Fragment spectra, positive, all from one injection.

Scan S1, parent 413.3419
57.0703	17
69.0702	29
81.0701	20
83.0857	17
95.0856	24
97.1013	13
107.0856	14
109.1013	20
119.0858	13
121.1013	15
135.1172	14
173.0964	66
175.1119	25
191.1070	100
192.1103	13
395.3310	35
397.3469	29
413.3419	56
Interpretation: Composition C28H45O2+; not identified further. Class: Steroids and steroid derivatives. tR 433 s.

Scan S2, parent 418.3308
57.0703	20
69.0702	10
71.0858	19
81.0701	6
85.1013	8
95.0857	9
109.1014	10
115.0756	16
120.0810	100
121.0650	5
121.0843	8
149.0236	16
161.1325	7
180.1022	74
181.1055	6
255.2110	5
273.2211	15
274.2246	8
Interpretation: Likely formula C26H43NO3 ([M+H]+, ion C26H44NO3+). Class: Carboxylic acids and derivatives. tR 436 s.
Ranked candidates for C26H43NO3 [M+H]+: methyl (2S)-2-(hexadecanoylamino)-3-phenylpropanoate, CCCCCCCCCCCCCCCC(=O)NC(Cc1ccccc1)C(=O)OC (in silico): 24%; not listed: 76%

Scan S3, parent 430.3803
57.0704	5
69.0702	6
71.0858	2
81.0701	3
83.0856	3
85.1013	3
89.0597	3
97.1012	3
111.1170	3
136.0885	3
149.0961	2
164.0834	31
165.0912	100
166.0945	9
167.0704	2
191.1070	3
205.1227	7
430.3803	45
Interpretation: Level 3: C29H50O2 | [M]+ | alpha-Tocopherol or isomer | Cc1c(C)c2c(c(C)c1O)CCC(C)(CCCC(C)CCCC(C)CCCC(C)C)O2 Chain isomers are possible. Belongs to Lipids and lipid-like molecules / Prenol lipids. tR 461 s.

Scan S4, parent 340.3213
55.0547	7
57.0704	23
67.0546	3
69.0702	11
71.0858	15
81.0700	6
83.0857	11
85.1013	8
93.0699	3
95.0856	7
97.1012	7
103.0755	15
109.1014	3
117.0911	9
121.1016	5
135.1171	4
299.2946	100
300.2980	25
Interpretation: Tentative composition C21H42NO2+. This ion alone may not settle the call. tR 479 s.

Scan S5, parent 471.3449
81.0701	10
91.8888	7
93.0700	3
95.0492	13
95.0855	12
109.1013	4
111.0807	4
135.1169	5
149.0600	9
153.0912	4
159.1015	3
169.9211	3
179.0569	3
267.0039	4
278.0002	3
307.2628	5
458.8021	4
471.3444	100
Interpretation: Composition C28H48NaO4+; not identified further. This ion alone may not settle the call. tR 451 s.

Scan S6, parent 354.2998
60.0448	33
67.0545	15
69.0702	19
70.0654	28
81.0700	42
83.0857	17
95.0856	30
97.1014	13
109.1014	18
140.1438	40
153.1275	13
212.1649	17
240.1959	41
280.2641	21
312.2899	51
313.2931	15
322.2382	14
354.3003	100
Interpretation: Fragments: 312.2899 C19H38NO2+, 240.1959 C14H26NO2+, 140.1438 C9H18N+, 81.0700 C6H9+. Composition C21H40NO3+; not identified further. tR 461 s.

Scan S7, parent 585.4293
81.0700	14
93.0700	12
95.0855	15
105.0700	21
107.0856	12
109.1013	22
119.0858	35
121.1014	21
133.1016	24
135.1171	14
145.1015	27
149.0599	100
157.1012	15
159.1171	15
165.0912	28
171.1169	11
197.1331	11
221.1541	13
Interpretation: Fragments: 165.0912 C10H13O2+, 149.0599 C9H9O2+, 145.1015 C11H13+, 119.0858 C9H11+. Likely formula C40H56O3 ([M+H]+, ion C40H57O3+). Class: Prenol lipids. tR 436 s.
Ranked candidates for C40H56O3 [M+H]+: capsanthin, CC(C=CC=C(C)C=CC(=O)C1(C)CC(O)CC1(C)C)=CC=CC=C(C)C=CC=C(C)C=CC1=C(C)CC(O)CC1(C)C: 27%; CC(=O)CCCC(C)(C)C(=O)C=CC(C)=CC=CC(C)=CC=CC=C(C)C=CC=C(C)C=CC12OC1(C)CCCC2(C)C: 14%; Antheraxanthin, CC(C=CC=C(C)C=CC1=C(C)CC(O)CC1(C)C)=CC=CC=C(C)C=CC=C(C)C=CC12OC1(C)CC(O)CC2(C)C: 6%; not listed: 53%

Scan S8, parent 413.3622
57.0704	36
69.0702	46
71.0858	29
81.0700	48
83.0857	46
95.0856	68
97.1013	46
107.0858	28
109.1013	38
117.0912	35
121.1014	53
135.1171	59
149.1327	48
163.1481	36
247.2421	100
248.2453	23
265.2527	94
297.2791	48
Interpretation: Level 3: related to MG 18:1, with +C4H8 (+56.0626 Da). Likely C25H48O4, observed as [M+H]+. Most simply C4H8 more (longer chain), position undetermined. The scaffold is a hypothesis. tR 475 s.

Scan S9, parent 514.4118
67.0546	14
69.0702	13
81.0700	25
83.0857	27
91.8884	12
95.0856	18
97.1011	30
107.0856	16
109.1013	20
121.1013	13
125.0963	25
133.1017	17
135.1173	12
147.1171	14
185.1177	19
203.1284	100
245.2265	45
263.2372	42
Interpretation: Likely formula C29H52O6 ([M+NH4]+, ion C29H56NO6+). Class: Fatty Acyls. tR 457 s.

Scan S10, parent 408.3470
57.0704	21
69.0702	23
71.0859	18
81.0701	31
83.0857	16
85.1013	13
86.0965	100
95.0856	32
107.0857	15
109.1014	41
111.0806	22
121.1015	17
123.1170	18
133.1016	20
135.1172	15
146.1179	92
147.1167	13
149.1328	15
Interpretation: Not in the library, but it fragments like FA 18:2 amide of leucine offset by +14.0157 = +CH2. So [M+H]+ of C25H45NO3. Treat the relationship as a lead only. tR 429 s.

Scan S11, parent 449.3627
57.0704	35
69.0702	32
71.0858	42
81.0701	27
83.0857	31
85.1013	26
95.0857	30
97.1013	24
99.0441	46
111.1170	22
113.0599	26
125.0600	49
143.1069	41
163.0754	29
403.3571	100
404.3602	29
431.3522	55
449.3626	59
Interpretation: Composition C28H49O4+; not identified further. tR 452 s.

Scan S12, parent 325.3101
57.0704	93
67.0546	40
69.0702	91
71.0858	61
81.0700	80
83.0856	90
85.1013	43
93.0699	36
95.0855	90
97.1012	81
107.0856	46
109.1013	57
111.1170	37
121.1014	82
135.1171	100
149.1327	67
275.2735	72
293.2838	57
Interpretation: Composition C21H41O2+; not identified further. Class: Fatty Acyls. tR 478 s.

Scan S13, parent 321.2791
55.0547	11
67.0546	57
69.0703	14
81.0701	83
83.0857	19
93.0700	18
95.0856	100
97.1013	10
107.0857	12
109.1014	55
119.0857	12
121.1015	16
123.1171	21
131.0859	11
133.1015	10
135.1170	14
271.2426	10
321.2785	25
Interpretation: Peaks explained: 123.1171 C9H15+, 109.1014 C8H13+, 95.0856 C7H11+, 83.0857 C6H11+, 81.0701 C6H9+, 67.0546 C5H7+. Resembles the [M+H-H2O]+ spectrum of FA 20:2;O (m/z 307.2632); the precursor differs by +CH2. That gives C21H37O2+. Probably one more CH2 (methylated form or homolog); the site is not known. Treat the relationship as a lead only. tR 448 s.

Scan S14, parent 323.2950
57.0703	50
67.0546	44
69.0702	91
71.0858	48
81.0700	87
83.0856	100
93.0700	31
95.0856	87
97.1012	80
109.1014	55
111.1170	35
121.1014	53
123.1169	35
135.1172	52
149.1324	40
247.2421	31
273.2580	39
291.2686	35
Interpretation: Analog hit: FA 18:1;O methyl ester | [M+H-H2O]+ | delta +28.0313 | +C2H4. Ion formula C21H39O2+. Likely change: C2H4 more (chain two carbons longer, or two methyls). The scaffold is a hypothesis. tR 462 s.

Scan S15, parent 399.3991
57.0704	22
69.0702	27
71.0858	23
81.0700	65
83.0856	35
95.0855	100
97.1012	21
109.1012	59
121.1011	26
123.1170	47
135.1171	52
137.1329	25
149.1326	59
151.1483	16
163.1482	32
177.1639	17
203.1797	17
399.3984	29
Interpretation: Composition C29H51+; not identified further. Class: Steroids and steroid derivatives. tR 479 s.

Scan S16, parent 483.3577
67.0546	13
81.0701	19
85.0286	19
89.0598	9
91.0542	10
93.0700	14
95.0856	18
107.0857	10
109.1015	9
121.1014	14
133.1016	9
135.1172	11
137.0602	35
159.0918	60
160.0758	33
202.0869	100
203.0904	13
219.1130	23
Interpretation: Assigned ions: 202.0869 C12H12NO2+, 160.0758 C10H10NO+, 159.0918 C10H11N2+. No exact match. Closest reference: FA 18:1 amide of tryptophan ([M+H]+ 469.3425), shifted by +14.0157 (+CH2). Formula C30H46N2O3, [M+H]+. The link is tentative. tR 431 s.

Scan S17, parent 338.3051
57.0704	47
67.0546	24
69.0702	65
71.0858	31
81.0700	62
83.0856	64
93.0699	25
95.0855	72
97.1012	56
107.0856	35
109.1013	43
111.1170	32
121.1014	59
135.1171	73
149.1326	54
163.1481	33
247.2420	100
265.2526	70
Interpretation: Composition C21H40NO2+; not identified further. tR 459 s.

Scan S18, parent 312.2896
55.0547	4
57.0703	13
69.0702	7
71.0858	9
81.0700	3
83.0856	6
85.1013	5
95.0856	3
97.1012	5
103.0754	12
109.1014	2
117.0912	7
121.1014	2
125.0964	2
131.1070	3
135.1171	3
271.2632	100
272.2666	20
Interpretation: Tentative composition C19H38NO2+. tR 457 s.

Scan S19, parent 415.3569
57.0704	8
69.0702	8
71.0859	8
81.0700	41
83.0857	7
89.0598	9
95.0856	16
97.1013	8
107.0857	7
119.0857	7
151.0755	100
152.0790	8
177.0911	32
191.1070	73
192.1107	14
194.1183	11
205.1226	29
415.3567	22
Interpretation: Tentative composition C28H47O2+. tR 454 s.

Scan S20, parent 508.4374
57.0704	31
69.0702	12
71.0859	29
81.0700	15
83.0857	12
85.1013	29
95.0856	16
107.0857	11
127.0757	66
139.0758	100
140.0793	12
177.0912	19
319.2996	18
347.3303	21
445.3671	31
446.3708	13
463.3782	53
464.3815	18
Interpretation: Peaks explained: 463.3782 C29H51O4+, 139.0758 C8H11O2+, 127.0757 C7H11O2+, 57.0704 C4H9+. Composition C31H58NO4+; not identified further. tR 457 s.

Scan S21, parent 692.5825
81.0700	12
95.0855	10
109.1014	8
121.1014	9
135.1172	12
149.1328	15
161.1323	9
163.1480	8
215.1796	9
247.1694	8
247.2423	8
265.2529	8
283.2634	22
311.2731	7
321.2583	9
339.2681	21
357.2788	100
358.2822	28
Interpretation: Likely formula C42H74O6 ([M+NH4]+, ion C42H78NO6+). tR 484 s.
Ranked candidates for C42H74O6 [M+NH4]+: CCCCCCC(O)CCCCCCCCCCC(=O)OC1CCC2(C)C(C1)CC(O)C1C2CCC2(C)C(C(C)CCC(=O)O)CCC12 (in silico): 5%; CCCCCCC(O)CCCCCCCCCCC(=O)OC1CCC2(C)C(CCC3C2CC(O)C2(C)C(C(C)CCC(=O)O)CCC32)C1 (in silico): 5%; not listed: 90%

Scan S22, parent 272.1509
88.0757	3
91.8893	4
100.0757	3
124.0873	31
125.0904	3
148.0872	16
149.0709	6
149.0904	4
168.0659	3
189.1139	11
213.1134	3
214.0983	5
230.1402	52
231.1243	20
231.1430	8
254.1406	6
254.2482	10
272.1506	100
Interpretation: C14H18N5O+ fits the precursor and fragments; [M+H]+ of C14H17N5O. Structure not assigned. tR 496 s.

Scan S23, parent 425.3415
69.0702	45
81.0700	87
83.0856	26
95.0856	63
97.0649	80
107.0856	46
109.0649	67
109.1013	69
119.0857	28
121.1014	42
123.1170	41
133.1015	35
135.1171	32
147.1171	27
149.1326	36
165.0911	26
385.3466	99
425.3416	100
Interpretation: Composition C29H45O2+; not identified further. Class: Steroids and steroid derivatives. tR 437 s.

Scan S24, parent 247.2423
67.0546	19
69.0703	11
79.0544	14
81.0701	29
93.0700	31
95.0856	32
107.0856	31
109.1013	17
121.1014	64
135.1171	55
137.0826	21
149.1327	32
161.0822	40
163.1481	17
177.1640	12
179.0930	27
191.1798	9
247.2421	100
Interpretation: Peaks explained: 149.1327 C11H17+, 135.1171 C10H15+, 121.1014 C9H13+, 95.0856 C7H11+. Composition C18H31+; not identified further. tR 460 s.

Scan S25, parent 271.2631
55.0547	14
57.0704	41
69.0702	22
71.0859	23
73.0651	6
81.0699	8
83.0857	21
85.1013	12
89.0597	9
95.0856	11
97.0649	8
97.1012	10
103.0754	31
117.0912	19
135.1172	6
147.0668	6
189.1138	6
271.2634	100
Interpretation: Main product ions: 103.0754 C5H11O2+, 57.0704 C4H9+. Likely formula C17H34O2 ([M+H]+, ion C17H35O2+). Class: Fatty Acyls. tR 467 s.
Ranked candidates for C17H34O2 [M+H]+: Methyl hexadecanoate, CCCCCCCCCCCCCCCC(=O)OC: 37%; not listed: 63%

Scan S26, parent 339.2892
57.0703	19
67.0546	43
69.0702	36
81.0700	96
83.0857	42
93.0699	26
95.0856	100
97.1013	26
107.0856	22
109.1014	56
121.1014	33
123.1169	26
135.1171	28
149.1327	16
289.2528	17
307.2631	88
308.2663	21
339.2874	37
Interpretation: Composition C21H39O3+; not identified further. Class: Glycerolipids. tR 424 s.

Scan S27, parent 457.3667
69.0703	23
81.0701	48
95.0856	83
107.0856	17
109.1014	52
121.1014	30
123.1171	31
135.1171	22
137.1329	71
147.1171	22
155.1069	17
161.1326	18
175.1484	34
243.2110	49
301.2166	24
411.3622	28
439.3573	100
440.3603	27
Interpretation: Main product ions: 439.3573 C30H47O2+, 243.2110 C18H27+, 137.1329 C10H17+, 109.1014 C8H13+, 95.0856 C7H11+, 81.0701 C6H9+. Likely formula C30H48O3 ([M+H]+, ion C30H49O3+). tR 441 s.

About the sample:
Organism or sample type: Homo sapiens
MS platform: Q Exactive
Study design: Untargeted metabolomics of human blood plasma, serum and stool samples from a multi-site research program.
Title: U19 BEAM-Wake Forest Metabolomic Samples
Keywords: Serum, Plasma, Fecal
